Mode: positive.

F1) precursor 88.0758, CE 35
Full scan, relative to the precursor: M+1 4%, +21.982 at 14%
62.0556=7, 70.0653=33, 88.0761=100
Composition C4H10NO+; not identified further. Estimated probability 1.00. RT = 13.7 min.
Peak assignments: 88.0761 = C4H10NO+ (precursor); 70.0653 = C4H8N+
Chance of each structure for C4H9NO [M+H]+: 2-(1-Aziridinyl)ethanol, OCCN1CC1, p=4%; (1-methylaziridin-2-yl)methanol, CN1CC1CO, p=4%; 3-aminobut-3-en-2-ol, C=C(N)C(C)O, p=4%; 2-aminobut-3-en-2-ol, C=CC(C)(N)O, p=3%; other, p=85%

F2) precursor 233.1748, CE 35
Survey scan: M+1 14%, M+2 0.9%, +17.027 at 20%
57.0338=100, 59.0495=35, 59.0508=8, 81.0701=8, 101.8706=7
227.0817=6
Composition C12H25O4+; not identified further. Estimated probability 0.98. RT = 13.7 min.
Peak assignments: 81.0701 = C6H9+; 59.0495 = C3H7O+; 57.0338 = C3H5O+
Chance of each structure: C=CCOCC(C)OCC(C)OCC(C)O as [M+H]+, p=5%; Tetrapropylene glycol, CC(O)COC(C)COC(C)COC(C)CO as [M+H-H2O]+, p=5%; other, p=90%

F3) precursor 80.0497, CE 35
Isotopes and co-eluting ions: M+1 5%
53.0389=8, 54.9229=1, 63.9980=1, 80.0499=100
Composition C5H6N+; not identified further. Estimated probability 0.92. RT = 13.7 min.
Peak assignments: 80.0499 = C5H6N+ (precursor); 53.0389 = C4H5+

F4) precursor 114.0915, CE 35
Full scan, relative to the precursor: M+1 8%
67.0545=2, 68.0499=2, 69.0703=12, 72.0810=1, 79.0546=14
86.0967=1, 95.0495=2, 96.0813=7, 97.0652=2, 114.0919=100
Composition C6H12NO+; not identified further. Estimated probability 1.00. RT = 13.7 min.
Peak assignments: 114.0919 = C6H12NO+ (precursor); 97.0652 = C6H9O+; 96.0813 = C6H10N+; 86.0967 = C5H12N+; 79.0546 = C6H7+; 72.0810 = C4H10N+; 69.0703 = C5H9+; 68.0499 = C4H6N+; 67.0545 = C5H7+

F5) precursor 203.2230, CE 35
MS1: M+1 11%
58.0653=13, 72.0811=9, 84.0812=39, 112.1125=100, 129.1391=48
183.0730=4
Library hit: Spermine; C10H26N4; [M+H]+; NCCCNCCCCNCCCN. Class: Organonitrogen compounds. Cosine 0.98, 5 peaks. RT = 13.7 min.
Peak assignments: 129.1391 = C7H17N2+ (*CCCCNCCCN); 84.0812 = C5H10N+; 72.0811 = C4H10N+; 58.0653 = C3H8N+

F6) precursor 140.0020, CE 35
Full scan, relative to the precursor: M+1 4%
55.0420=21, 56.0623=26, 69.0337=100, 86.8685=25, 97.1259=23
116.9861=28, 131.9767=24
Not annotated. RT = 13.7 min

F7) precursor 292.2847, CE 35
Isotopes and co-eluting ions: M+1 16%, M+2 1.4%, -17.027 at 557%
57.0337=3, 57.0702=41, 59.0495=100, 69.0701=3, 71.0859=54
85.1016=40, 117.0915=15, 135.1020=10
Ion C16H38NO3+, likely [M+NH4]+ of C16H34O3; structure open. Estimated probability 0.95. RT = 13.7 min.
Peak assignments: 135.1020 = C6H15O3+; 117.0915 = C6H13O2+; 85.1016 = C6H13+; 71.0859 = C5H11+; 59.0495 = C3H7O+; 57.0702 = C4H9+

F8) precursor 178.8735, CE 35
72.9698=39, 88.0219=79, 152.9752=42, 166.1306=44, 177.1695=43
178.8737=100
No confident match or formula. RT = 13.7 min

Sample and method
Sample origin: Vibrio cholerae
MS platform: Thermo Fusion Orbitrap
Study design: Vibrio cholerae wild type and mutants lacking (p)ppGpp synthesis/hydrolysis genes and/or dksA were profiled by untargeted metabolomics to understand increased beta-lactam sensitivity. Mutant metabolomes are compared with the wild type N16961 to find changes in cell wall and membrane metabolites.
This injection: method: hilic pos; material: bacterial cells; strain: N16961 background; genotype: wild type
Dataset: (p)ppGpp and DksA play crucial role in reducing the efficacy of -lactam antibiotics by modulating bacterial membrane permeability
